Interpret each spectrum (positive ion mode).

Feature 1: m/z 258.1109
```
86.097 5% <C5H12N+ (loss of C3H9O6P)>
104.107 53% <C5H14NO+ (loss of C3H7O5P)>
105.114 3%
123.057 3%
125.001 15% <C2H6O4P+ (loss of C6H15NO2)>
126.062 3%
127.053 4%
132.103 13% <C6H14NO2+ (loss of C2H7O4P)>
133.061 3%
137.045 4%
148.004 3%
159.030 3%
184.073 21% <C5H15NO4P+ (loss of C3H6O2)>
258.112 100% <C8H21NO6P+ precursor>
```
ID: The ion is C8H21NO6P+. Class: Glycerophospholipids. tR 0.3 min.

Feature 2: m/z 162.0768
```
84.044 16% <C4H6NO+ (loss of C2H6O3)>
85.027 4%
103.037 2%
116.070 45% <C5H10NO2+ (loss of CH2O2)>
120.966 3%
128.070 2%
130.051 30%
131.056 2%
145.046 6%
148.032 3%
162.076 100% <C6H12NO4+ precursor>
```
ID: Glutamic acid gamma methyl ester, C6H11NO4, [M+H]+, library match (level 2). SMILES COC(=O)CCC(N)C(=O)O. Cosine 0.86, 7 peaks. tR 0.4 min.

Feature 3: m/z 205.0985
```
118.065 6% <C8H8N+ (loss of C3H5NO2)>
146.061 13% <C9H8NO+ (loss of C2H5NO)>
188.071 100% <C11H10NO2+ (loss of NH3)>
189.074 8%
205.098 23% <C11H13N2O2+ precursor>
```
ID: Neutral formula C11H12N2O2 ([M+H]+); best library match Tryptophan, SMILES C(c1c[nH]c2ccccc12)C(N)C(=O)O. Could also be O=C(O)CNCc1c[nH]c2ccccc12. tR 1.3 min.

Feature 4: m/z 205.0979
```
118.066 10%
132.081 7% <C9H10N+ (loss of C2H3NO2)>
143.072 4%
144.085 5%
146.060 21% <C9H8NO+ (loss of C2H5NO)>
188.071 100% <C11H10NO2+ (loss of NH3)>
189.075 10%
205.098 44% <C11H13N2O2+ precursor>
```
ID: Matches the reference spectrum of Tryptophan. Formula C11H12N2O2, ion [M+H]+, structure NC(Cc1c[nH]c2ccccc12)C(=O)O. The isomer O=C(O)CNCc1c[nH]c2ccccc12 fits about as well. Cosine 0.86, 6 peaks. tR 1.3 min.

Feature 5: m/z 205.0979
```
118.066 14%
132.083 7%
144.081 12% <C10H10N+ (loss of CH3NO2)>
146.061 47% <C9H8NO+ (loss of C2H5NO)>
147.064 4%
159.091 7%
188.043 7%
188.071 100% <C11H10NO2+ (loss of NH3)>
189.076 11%
205.098 33% <C11H13N2O2+ precursor>
```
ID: [M+H]+, C11H12N2O2, NC(Cc1c[nH]c2ccccc12)C(=O)O, Tryptophan [level 2] Could also be O=C(O)CNCc1c[nH]c2ccccc12. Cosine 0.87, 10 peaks. tR 1.3 min.

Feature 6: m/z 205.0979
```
118.065 8% <C8H8N+ (loss of C3H5NO2)>
143.074 5%
144.081 12% <C10H10N+ (loss of CH3NO2)>
146.060 21% <C9H8NO+ (loss of C2H5NO)>
147.063 7%
159.093 8%
170.059 6%
188.072 100% <C11H10NO2+ (loss of NH3)>
189.074 14%
205.097 25% <C11H13N2O2+ precursor>
```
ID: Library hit: Tryptophan; C11H12N2O2; [M+H]+; NC(Cc1c[nH]c2ccccc12)C(=O)O. Alternative with the same formula: O=C(O)CNCc1c[nH]c2ccccc12. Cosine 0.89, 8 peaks. tR 1.4 min.

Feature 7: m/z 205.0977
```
118.066 6% <C8H8N+ (loss of C3H5NO2)>
144.082 7% <C10H10N+ (loss of CH3NO2)>
146.060 19% <C9H8NO+ (loss of C2H5NO)>
159.092 4% <C10H11N2+ (loss of CH2O2)>
188.071 100% <C11H10NO2+ (loss of NH3)>
189.075 13%
205.098 33% <C11H13N2O2+ precursor>
```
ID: Level 2: Tryptophan | C11H12N2O2 | [M+H]+ | NC(Cc1c[nH]c2ccccc12)C(=O)O Alternative with the same formula: O=C(O)CNCc1c[nH]c2ccccc12. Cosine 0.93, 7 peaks. tR 1.5 min.

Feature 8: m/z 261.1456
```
84.047 8%
86.097 46% <C5H12N+ (loss of C6H9NO5)>
118.981 6%
131.057 6%
132.039 5%
132.102 61% <C6H14NO2+ (loss of C5H7NO3)>
133.109 10%
142.052 9% <C9H6N2+•>
151.127 5%
198.113 14% <C10H16NO3+ (loss of CH5NO2)>
200.119 6%
228.111 5%
245.117 5%
261.146 100% <C11H21N2O5+ precursor>
```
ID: C11H21N2O5+; most likely C11H20N2O5 as [M+H]+. No structure assigned. Class: Carboxylic acids and derivatives. tR 1.6 min.
Chance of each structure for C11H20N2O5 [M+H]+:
gamma-Glutamylleucine, CC(C)CC(NC(=O)CCC(N)C(=O)O)C(=O)O 0.44
gamma-Glu-Ile, CCC(C)C(NC(=O)CCC(N)C(=O)O)C(=O)O 0.17
Glu-Leu, CC(C)CC(NC(=O)C(N)CCC(=O)O)C(=O)O 0.04
2-[[(4S)-4-amino-4-carboxybutanoyl]amino]hexanoic acid, CCCCC(NC(=O)CCC(N)C(=O)O)C(=O)O 0.04
none of these 0.31

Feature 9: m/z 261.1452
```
84.044 12% <C4H6NO+ (loss of C7H15NO4)>
86.096 32% <C5H12N+ (loss of C6H9NO5)>
130.051 7% <C5H8NO3+ (loss of C6H13NO2)>
132.077 3%
132.103 64% <C6H14NO2+ (loss of C5H7NO3)>
142.050 3% <C6H8NO3+ (loss of C5H13NO2)>
158.929 4%
165.006 3%
166.974 3%
198.112 6% <C10H16NO3+ (loss of CH5NO2)>
215.144 6%
219.075 3%
244.115 12%
261.144 100% <C11H21N2O5+ precursor>
```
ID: [M+H]+ of C11H20N2O5: gamma-Glutamylleucine, CC(C)CC(NC(=O)CCC(N)C(=O)O)C(=O)O, or an isomer much like it. Class: Carboxylic acids and derivatives. tR 1.6 min.
Chance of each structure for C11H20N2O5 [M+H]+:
gamma-Glutamylleucine, CC(C)CC(NC(=O)CCC(N)C(=O)O)C(=O)O 0.44
gamma-Glu-Ile, CCC(C)C(NC(=O)CCC(N)C(=O)O)C(=O)O 0.19
2-[[(4S)-4-amino-4-carboxybutanoyl]amino]hexanoic acid, CCCCC(NC(=O)CCC(N)C(=O)O)C(=O)O 0.04
none of these 0.33

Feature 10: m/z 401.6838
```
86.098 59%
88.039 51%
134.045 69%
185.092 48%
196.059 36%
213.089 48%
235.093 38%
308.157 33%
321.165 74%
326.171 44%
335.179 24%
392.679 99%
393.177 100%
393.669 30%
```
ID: No confident match or formula. tR 1.6 min.

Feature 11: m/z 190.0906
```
86.097 3% <C5H12N+ (loss of C3H4O2S)>
87.097 3%
101.043 9% <C5H9S+ (loss of C3H7NO2)>
116.048 4%
119.047 4%
120.014 4%
144.086 9%
167.028 3%
167.968 3%
173.064 40% <C8H13O2S+ (loss of NH3)>
178.110 4%
180.986 5%
185.961 3%
190.091 100% <C8H16NO2S+ precursor>
```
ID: The ion is C8H16NO2S+. tR 1.8 min.

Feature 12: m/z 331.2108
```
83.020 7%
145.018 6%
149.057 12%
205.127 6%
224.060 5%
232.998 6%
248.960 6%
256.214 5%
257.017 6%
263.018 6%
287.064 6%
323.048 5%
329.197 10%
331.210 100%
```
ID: Unknown. tR 3.2 min.

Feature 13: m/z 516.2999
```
126.022 18% <C2H8NO3S+>
161.135 5%
337.254 10% <C24H33O+ (loss of C2H13NO6S)>
355.258 5%
462.271 34%
463.273 7%
480.281 100% <C26H42NO5S+ (loss of 2 H2O)>
481.282 19%
482.288 4%
498.288 16% <C26H44NO6S+ (loss of H2O)>
499.293 4%
```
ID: [M+H]+ of C26H45NO7S: taurohyocholic acid, CC(CCC(=O)NCCS(=O)(=O)O)C1CCC2C3C(O)C(O)C4CC(O)CCC4(C)C3CCC12C, or an isomer much like it. Class: Steroids and steroid derivatives. tR 3.6 min.
Chance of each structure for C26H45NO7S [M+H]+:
taurohyocholic acid, CC(CCC(=O)NCCS(=O)(=O)O)C1CCC2C3C(O)C(O)C4CC(O)CCC4(C)C3CCC12C 0.31
CC(CCC(=O)NCCS(=O)(=O)O)C1CCC2C3CC(O)C4CC(O)CCC4(C)C3CC(O)C12C 0.07
CC(CCC(=O)NCCS(=O)(=O)O)C1CCC2C3(O)CCC4CC(O)CCC4(C)C3CC(O)C12C 0.05
none of these 0.57

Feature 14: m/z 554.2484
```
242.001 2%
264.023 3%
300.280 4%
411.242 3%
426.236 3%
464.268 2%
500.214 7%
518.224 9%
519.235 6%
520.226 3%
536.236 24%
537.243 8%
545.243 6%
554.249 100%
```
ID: Unknown. tR 3.7 min.

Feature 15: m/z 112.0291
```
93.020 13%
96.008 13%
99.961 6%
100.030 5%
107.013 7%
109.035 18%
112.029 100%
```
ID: Unassigned. tR 4.1 min.

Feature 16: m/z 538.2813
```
148.004 38%
395.255 12%
413.272 15%
414.269 6% <C22H40NO4S+ (loss of C4H5NaO3)>
462.264 13% <C24H41NNaO4S+ (loss of C2H4O3)>
463.276 7% <C26H41NO4S+•>
481.247 7% <C23H40NNaO6S+•>
484.249 35%
490.248 7%
500.219 7%
502.256 20%
520.270 37% <C26H43NNaO6S+ (loss of H2O)>
536.243 11%
538.281 100% <C26H45NNaO7S+ precursor>
```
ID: The ion is C26H45NNaO7S+. tR 4.2 min.

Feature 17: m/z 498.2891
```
126.022 19% <C2H8NO3S+>
147.118 10%
159.121 10% <C9H19S+>
208.058 11%
226.167 7%
227.139 8%
277.196 7%
337.255 27% <C24H33O+ (loss of C2H11NO5S)>
338.264 20%
462.269 100% <C26H40NO4S+ (loss of 2 H2O)>
463.261 14%
464.279 12%
465.259 7%
480.282 35%
```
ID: The ion is C26H44NO6S+. Class: Steroids and steroid derivatives. Possibly formed in the source. tR 4.2 min.

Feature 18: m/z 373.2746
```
109.102 15% <C8H13+>
133.102 12% <C10H13+>
159.117 15% <C12H15+>
160.119 21%
161.134 23% <C12H17+>
163.155 13%
177.132 22%
199.151 16%
201.167 12%
337.254 26% <C24H33O+ (loss of 2 H2O)>
343.251 13%
355.264 100% <C24H35O2+ (loss of H2O)>
356.264 16%
373.273 92% <C24H37O3+ precursor>
```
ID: The ion is C24H37O3+. tR 4.9 min.

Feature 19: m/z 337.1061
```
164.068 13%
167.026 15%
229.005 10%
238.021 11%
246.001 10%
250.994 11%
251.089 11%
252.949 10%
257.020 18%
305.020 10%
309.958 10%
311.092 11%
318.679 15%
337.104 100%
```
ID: Not annotated. tR 5.1 min.

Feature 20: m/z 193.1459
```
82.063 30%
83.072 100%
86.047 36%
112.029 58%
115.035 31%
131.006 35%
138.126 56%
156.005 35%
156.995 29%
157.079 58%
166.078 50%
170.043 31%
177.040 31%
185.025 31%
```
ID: No annotation. tR 5.2 min.

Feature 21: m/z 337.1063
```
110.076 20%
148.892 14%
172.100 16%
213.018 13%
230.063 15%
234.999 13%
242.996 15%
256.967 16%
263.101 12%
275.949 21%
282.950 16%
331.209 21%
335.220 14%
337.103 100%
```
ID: No confident match or formula. tR 6.0 min.

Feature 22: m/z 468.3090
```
86.096 7% <C5H12N+>
104.108 12% <C5H14NO+>
125.000 4% <C2H6O4P+>
184.074 79% <C5H15NO4P+>
185.078 8%
258.120 4%
285.247 5%
450.298 10% <C22H45NO6P+ (loss of H2O)>
468.311 100% <C22H47NO7P+ precursor>
```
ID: lysophosphatidylcholine; LPC 14:0; C22H46NO7P; [M+H]+. tR 6.3 min.

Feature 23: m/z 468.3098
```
104.107 10% <C5H14NO+>
125.000 2% <C2H6O4P+>
184.074 50% <C5H15NO4P+>
185.080 3%
450.297 4% <C22H45NO6P+ (loss of H2O)>
468.310 100% <C22H47NO7P+ precursor>
```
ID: lysophosphatidylcholine; LPC 14:0; C22H46NO7P; [M+H]+. tR 6.3 min.

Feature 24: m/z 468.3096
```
104.107 13% <C5H14NO+>
125.001 5% <C2H6O4P+>
184.075 42% <C5H15NO4P+>
258.111 2% <C8H21NO6P+>
450.298 4% <C22H45NO6P+ (loss of H2O)>
468.311 100% <C22H47NO7P+ precursor>
```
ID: Fragments are those of a lysophosphatidylcholine. Mass fits LPC 14:0, C22H46NO7P, as [M+H]+. tR 6.4 min.

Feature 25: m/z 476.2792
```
148.900 16%
173.027 14%
198.059 18%
235.897 13%
261.231 15%
301.964 20%
304.256 13%
326.911 13%
335.260 67% <C21H35O3+ (loss of C2H8NO4P)>
427.035 14%
438.285 25%
442.396 13%
458.076 17%
476.275 100% <C23H43NO7P+ precursor>
```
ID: Precursor ion composition C23H43NO7P+; no structure assigned. tR 6.5 min.

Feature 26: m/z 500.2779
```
93.067 6%
95.085 11% <C7H11+>
121.104 8%
131.085 7% <C10H11+>
201.161 10%
216.067 8% <C12H10NO3+>
328.271 9%
337.941 6%
359.143 6%
359.261 40%
360.266 7%
392.247 7% <C23H37O3P+•>
482.269 19% <C25H41NO6P+ (loss of H2O)>
500.277 100% <C25H43NO7P+ precursor>
```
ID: Fragments are those of a lysophosphatidylethanolamine. Mass fits LPE 20:5, C25H42NO7P, as [M+H]+. Double-bond position and branching are not determined. tR 6.5 min.

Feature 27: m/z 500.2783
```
130.057 5%
131.086 4% <C10H11+>
161.126 4%
201.164 9% <C15H21+>
216.061 6%
328.258 6%
359.257 45%
360.261 12%
393.362 4%
459.355 4%
482.266 12% <C25H41NO6P+ (loss of H2O)>
483.280 7%
498.261 6%
500.278 100% <C25H43NO7P+ precursor>
```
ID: Level 3: LPE 20:5 | C25H42NO7P | [M+H]+. tR 6.5 min.

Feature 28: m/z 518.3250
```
86.097 9% <C5H12N+>
104.107 31% <C5H14NO+>
125.002 9%
184.074 97% <C5H15NO4P+>
258.109 6%
335.253 5%
516.310 8%
518.324 100% <C26H49NO7P+ precursor>
```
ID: [M+H]+ of LPC 18:3, C26H48NO7P (rule-based lipid annotation). tR 6.5 min.

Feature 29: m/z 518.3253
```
86.096 3% <C5H12N+>
104.108 17% <C5H14NO+>
124.998 4%
184.074 39% <C5H15NO4P+>
185.079 2%
258.110 2% <C8H21NO6P+>
335.261 2%
498.493 2%
500.315 4% <C26H47NO6P+ (loss of H2O)>
501.317 2%
518.325 100% <C26H49NO7P+ precursor>
```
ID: Level 3: LPC 18:3 | C26H48NO7P | [M+H]+. tR 6.5 min.

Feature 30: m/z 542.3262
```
86.097 5% <C5H12N+>
104.108 27% <C5H14NO+>
125.000 8% <C2H6O4P+>
184.074 71% <C5H15NO4P+>
185.079 5%
258.113 5% <C15H16NO3+>
498.498 5%
498.999 4%
507.470 5%
509.999 5%
524.320 7%
525.322 4%
540.306 17%
542.324 100% <C28H49NO7P+ precursor>
```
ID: LPC 20:5, C28H48NO7P, [M+H]+; lysophosphatidylcholine by its class-specific fragments. tR 6.5 min.

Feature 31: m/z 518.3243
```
104.106 38% <C5H14NO+>
113.051 3%
124.999 8%
184.073 55% <C5H15NO4P+>
258.111 4% <C8H21NO6P+>
311.262 4%
330.132 3%
335.258 3% <C21H35O3+ (loss of C5H14NO4P)>
356.141 3%
395.412 3%
500.319 5%
501.265 3%
516.297 5%
518.323 100% <C26H49NO7P+ precursor>
```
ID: Level 3: LPC 18:3 | C26H48NO7P | [M+H]+. tR 6.5 min.

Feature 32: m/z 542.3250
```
86.097 3% <C5H12N+>
104.107 15% <C5H14NO+>
124.999 6%
184.074 62% <C5H15NO4P+>
185.076 3%
258.110 3% <C8H21NO6P+>
524.309 3%
542.324 100% <C28H49NO7P+ precursor>
```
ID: LPC 20:5, C28H48NO7P, [M+H]+; lysophosphatidylcholine by its class-specific fragments. tR 6.5 min.

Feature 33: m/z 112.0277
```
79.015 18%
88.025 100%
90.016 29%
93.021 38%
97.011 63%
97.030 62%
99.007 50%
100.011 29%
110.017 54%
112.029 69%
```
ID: No annotation. tR 6.6 min.

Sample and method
Sample origin: Mus musculus
Instrument: maXis
Study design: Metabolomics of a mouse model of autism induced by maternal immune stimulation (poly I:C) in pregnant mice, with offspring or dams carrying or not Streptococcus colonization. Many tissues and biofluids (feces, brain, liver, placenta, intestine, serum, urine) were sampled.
Material: small intestine
Dataset: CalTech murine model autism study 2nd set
